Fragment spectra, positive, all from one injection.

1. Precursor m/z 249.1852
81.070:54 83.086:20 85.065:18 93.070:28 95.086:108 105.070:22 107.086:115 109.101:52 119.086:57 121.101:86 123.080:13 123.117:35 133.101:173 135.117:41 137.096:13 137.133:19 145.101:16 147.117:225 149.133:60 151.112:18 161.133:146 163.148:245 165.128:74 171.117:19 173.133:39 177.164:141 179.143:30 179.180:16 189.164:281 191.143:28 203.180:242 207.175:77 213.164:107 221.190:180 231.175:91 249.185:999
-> Ion formula C16H25O2+; adduct and structure open. Observed at 545 s.
Fragment ions: 81.070: C6H9+; 83.086: C6H11+; 85.065: C5H9O+; 93.070: C7H9+; 95.086: C7H11+; 105.070: C8H9+; 107.086: C8H11+; 109.101: C8H13+; 119.086: C9H11+; 121.101: C9H13+; 123.080: C8H11O+; 123.117: C9H15+; 133.101: C10H13+; 135.117: C10H15+; 137.096: C9H13O+; 137.133: C10H17+; 145.101: C11H13+; 147.117: C11H15+; 149.133: C11H17+; 151.112: C10H15O+ (C6H10O lost); 161.133: C12H17+ (C4H8O2 lost); 163.148: C12H19+ (C4H6O2 lost); 165.128: C11H17O+ (C5H8O lost); 171.117: C13H15+ (C3H10O2 lost); 173.133: C13H17+ (C3H8O2 lost); 177.164: C13H21+ (C3H4O2 lost); 179.143: C12H19O+ (C4H6O lost); 179.180: C13H23+ (C3H2O2 lost); 189.164: C14H21+ (C2H4O2 lost); 191.143: C13H19O+ (C3H6O lost); 203.180: C15H23+ (CH2O2 lost); 207.175: C14H23O+ (C2H2O lost); 213.164: C16H21+ (2 H2O lost); 221.190: C15H25O+ (CO lost); 231.175: C16H23O+ (H2O lost); 249.185: precursor

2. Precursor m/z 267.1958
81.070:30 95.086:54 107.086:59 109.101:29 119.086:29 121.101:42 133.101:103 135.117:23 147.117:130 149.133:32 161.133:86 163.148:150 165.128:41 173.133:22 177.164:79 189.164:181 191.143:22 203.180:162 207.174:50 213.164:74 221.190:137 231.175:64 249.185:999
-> Ion C16H27O3+, likely [M+H]+ of C16H26O3; structure open. Observed at 546 s.
Fragment ions: 95.086: C7H11+; 107.086: C8H11+; 121.101: C9H13+; 133.101: C10H13+; 147.117: C11H15+; 161.133: C12H17+; 163.148: C12H19+; 165.128: C11H17O+; 177.164: C13H21+ (C3H6O3 lost); 189.164: C14H21+ (C2H6O3 lost); 203.180: C15H23+ (CH2O2 + H2O lost); 207.174: C14H23O+ (C2H4O2 lost); 213.164: C16H21+ (3 H2O lost); 221.190: C15H25O+ (CH2O2 lost); 231.175: C16H23O+ (2 H2O lost); 249.185: C16H25O2+ (H2O lost)

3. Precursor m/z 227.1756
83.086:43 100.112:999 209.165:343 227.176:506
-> Ion formula C12H23N2O2+; adduct and structure open. Observed at 548 s.
Fragment ions: 83.086: C6H11+; 100.112: C6H14N+; 209.165: C12H21N2O+ (H2O lost); 227.176: precursor

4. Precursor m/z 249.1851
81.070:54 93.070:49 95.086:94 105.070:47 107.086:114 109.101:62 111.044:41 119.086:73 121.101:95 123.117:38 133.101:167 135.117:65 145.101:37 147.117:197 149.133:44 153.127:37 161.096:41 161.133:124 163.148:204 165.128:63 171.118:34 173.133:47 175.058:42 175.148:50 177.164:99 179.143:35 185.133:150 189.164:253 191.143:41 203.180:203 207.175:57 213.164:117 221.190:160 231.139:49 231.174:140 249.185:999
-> Ion formula C16H25O2+; adduct and structure open. Observed at 551 s.
Fragment ions: 81.070: C6H9+; 93.070: C7H9+; 95.086: C7H11+; 105.070: C8H9+; 107.086: C8H11+; 109.101: C8H13+; 111.044: C6H7O2+; 119.086: C9H11+; 121.101: C9H13+; 123.117: C9H15+; 133.101: C10H13+; 135.117: C10H15+; 145.101: C11H13+; 147.117: C11H15+; 149.133: C11H17+; 153.127: C10H17O+ (C6H8O lost); 161.096: C11H13O+ (C5H12O lost); 161.133: C12H17+ (C4H8O2 lost); 163.148: C12H19+ (C4H6O2 lost); 165.128: C11H17O+ (C5H8O lost); 171.118: C13H15+ (C3H10O2 lost); 173.133: C13H17+ (C3H8O2 lost); 175.148: C13H19+ (C3H6O2 lost); 177.164: C13H21+ (C3H4O2 lost); 179.143: C12H19O+ (C4H6O lost); 185.133: C14H17+ (C2H8O2 lost); 189.164: C14H21+ (C2H4O2 lost); 191.143: C13H19O+ (C3H6O lost); 203.180: C15H23+ (CH2O2 lost); 207.175: C14H23O+ (C2H2O lost); 213.164: C16H21+ (2 H2O lost); 221.190: C15H25O+ (CO lost); 231.174: C16H23O+ (H2O lost); 249.185: precursor

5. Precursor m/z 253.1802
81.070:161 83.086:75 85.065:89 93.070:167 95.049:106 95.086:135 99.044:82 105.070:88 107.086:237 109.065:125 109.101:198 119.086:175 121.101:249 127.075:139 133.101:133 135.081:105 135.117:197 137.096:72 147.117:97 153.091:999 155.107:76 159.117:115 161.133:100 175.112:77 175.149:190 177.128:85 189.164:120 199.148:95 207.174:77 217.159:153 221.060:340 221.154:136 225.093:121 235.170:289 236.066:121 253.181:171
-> Ion C15H25O3+, likely [M+H]+ of C15H24O3; structure open. Observed at 555 s.
Fragment ions: 81.070: C6H9+; 83.086: C6H11+; 85.065: C5H9O+; 93.070: C7H9+; 95.049: C6H7O+; 95.086: C7H11+; 99.044: C5H7O2+; 105.070: C8H9+; 107.086: C8H11+; 109.065: C7H9O+; 109.101: C8H13+; 119.086: C9H11+; 121.101: C9H13+; 127.075: C7H11O2+; 133.101: C10H13+; 135.081: C9H11O+; 135.117: C10H15+; 137.096: C9H13O+; 147.117: C11H15+; 153.091: C9H13O2+; 155.107: C9H15O2+ (C6H10O lost); 159.117: C12H15+ (C3H10O3 lost); 161.133: C12H17+ (C3H8O3 lost); 175.112: C12H15O+ (C3H10O2 lost); 175.149: C13H19+ (C2H6O3 lost); 177.128: C12H17O+ (C3H8O2 lost); 189.164: C14H21+ (CH2O2 + H2O lost); 199.148: C15H19+ (3 H2O lost); 207.174: C14H23O+ (CH2O2 lost); 217.159: C15H21O+ (2 H2O lost); 221.154: C14H21O2+ (CH4O lost); 235.170: C15H23O2+ (H2O lost); 253.181: precursor

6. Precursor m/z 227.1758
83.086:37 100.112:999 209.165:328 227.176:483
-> Ion formula C12H23N2O2+; adduct and structure open. Observed at 557 s.
Fragment ions: 100.112: C6H14N+; 209.165: C12H21N2O+ (H2O lost); 227.176: precursor

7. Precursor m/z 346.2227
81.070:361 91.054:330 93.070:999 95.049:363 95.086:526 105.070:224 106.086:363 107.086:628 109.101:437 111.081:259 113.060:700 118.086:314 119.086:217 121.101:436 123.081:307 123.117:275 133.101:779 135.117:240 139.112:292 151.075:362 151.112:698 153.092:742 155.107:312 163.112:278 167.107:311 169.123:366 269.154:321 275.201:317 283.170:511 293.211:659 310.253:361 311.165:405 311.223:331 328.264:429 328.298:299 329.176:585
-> Ion formula C17H32NO6+; adduct and structure open. Another ion of the same compound would help confirm this. Observed at 558 s.
Fragment ions: 81.070: C6H9+; 91.054: C7H7+; 93.070: C7H9+; 95.049: C6H7O+; 95.086: C7H11+; 105.070: C8H9+; 106.086: C4H12NO2+; 107.086: C8H11+; 109.101: C8H13+; 111.081: C7H11O+; 113.060: C6H9O2+; 118.086: C5H12NO2+; 119.086: C9H11+; 121.101: C9H13+; 123.081: C8H11O+; 123.117: C9H15+; 133.101: C10H13+; 135.117: C10H15+; 139.112: C9H15O+; 151.075: C9H11O2+; 151.112: C10H15O+; 153.092: C9H13O2+; 155.107: C9H15O2+; 163.112: C11H15O+; 167.107: C10H15O2+; 169.123: C10H17O2+

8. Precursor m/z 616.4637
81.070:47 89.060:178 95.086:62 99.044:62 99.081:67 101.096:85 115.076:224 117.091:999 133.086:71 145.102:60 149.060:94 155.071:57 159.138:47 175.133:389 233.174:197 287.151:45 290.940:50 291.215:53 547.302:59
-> [M+NH4]+ of C30H62O11: PPG (10), CC(O)COC(C)COC(C)COC(C)COC(C)COC(C)COC(C)COC(C)COC(C)COC(C)CO, or an isomer much like it. Class: Organooxygen compounds. Observed at 559 s.
Structure candidates for C30H62O11 [M+NH4]+, most likely first: PPG (10), CC(O)COC(C)COC(C)COC(C)COC(C)COC(C)COC(C)COC(C)COC(C)COC(C)CO 0.46; CC(O)COC(C)COC(C)COC(C)COC(C)COCC(C)OCC(C)OCC(C)OCC(C)OCC(C)O 0.10; none of these 0.44
Fragment ions: 81.070: C6H9+; 89.060: C4H9O2+; 95.086: C7H11+; 99.044: C5H7O2+; 99.081: C6H11O+; 101.096: C6H13O+; 115.076: C6H11O2+; 117.091: C6H13O2+; 133.086: C6H13O3+; 145.102: C11H13+; 149.060: C9H9O2+; 155.071: C8H11O3+; 159.138: C9H19O2+; 175.133: C9H19O3+; 233.174: C12H25O4+

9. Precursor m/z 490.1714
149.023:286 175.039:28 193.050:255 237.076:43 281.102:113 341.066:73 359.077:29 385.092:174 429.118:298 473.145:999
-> Ion C24H28NO10+, likely [M+NH4]+ of C24H24O10; structure open. Class: Carboxylic acids and derivatives. Observed at 559 s.
Structure candidates for C24H24O10 [M+NH4]+, most likely first: O=C1OCCOCCOC(=O)c2ccc(cc2)C(=O)OCCOCCOC(=O)c2ccc1cc2 0.22; O=C1OCCOCCOC(=O)c2cccc(c2)C(=O)OCCOCCOC(=O)c2cccc1c2 0.13; O=C1OCCOCCOC(=O)c2ccccc2C(=O)OCCOCCOC(=O)c2ccccc21 0.05; none of these 0.60
Fragment ions: 149.023: C8H5O3+; 193.050: C10H9O4+; 237.076: C12H13O5+; 281.102: C14H17O6+; 341.066: C18H13O7+; 385.092: C20H17O8+; 429.118: C22H21O9+ (C2H7NO lost); 473.145: C24H25O10+ (NH3 lost)

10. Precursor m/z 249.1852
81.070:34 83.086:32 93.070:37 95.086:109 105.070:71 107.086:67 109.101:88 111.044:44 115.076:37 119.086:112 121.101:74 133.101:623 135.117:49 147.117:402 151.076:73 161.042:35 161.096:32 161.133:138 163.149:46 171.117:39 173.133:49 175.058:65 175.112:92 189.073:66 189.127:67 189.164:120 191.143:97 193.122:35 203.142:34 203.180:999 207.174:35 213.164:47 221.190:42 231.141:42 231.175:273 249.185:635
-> Ion formula C16H25O2+; adduct and structure open. Observed at 561 s.
Fragment ions: 95.086: C7H11+; 105.070: C8H9+; 107.086: C8H11+; 109.101: C8H13+; 111.044: C6H7O2+; 119.086: C9H11+; 121.101: C9H13+; 133.101: C10H13+; 135.117: C10H15+; 147.117: C11H15+; 151.076: C9H11O2+ (C7H14 lost); 161.133: C12H17+ (C4H8O2 lost); 163.149: C12H19+ (C4H6O2 lost); 173.133: C13H17+ (C3H8O2 lost); 175.112: C12H15O+ (C4H10O lost); 189.127: C13H17O+ (C3H8O lost); 189.164: C14H21+ (C2H4O2 lost); 191.143: C13H19O+ (C3H6O lost); 203.180: C15H23+ (CH2O2 lost); 213.164: C16H21+ (2 H2O lost); 221.190: C15H25O+ (CO lost); 231.175: C16H23O+ (H2O lost); 249.185: precursor

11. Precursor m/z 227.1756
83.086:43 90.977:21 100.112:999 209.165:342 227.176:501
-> Ion formula C12H23N2O2+; adduct and structure open. Observed at 563 s.
Fragment ions: 83.086: C6H11+; 100.112: C6H14N+; 209.165: C12H21N2O+ (H2O lost); 227.176: precursor

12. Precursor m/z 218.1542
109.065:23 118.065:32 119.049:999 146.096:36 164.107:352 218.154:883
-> Ion C14H20NO+, likely [M+H]+ of C14H19NO; structure open. Class: Benzene and substituted derivatives. Observed at 568 s.
Fragment ions: 119.049: C8H7O+ (C6H13N lost); 164.107: C10H14NO+ (C4H6 lost); 218.154: precursor

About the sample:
Source given for the study: environmental samples
Acquired on: Q Exactive
Sample: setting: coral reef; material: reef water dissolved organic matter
Study: Moorea2021 Diel PearlJam Recharge
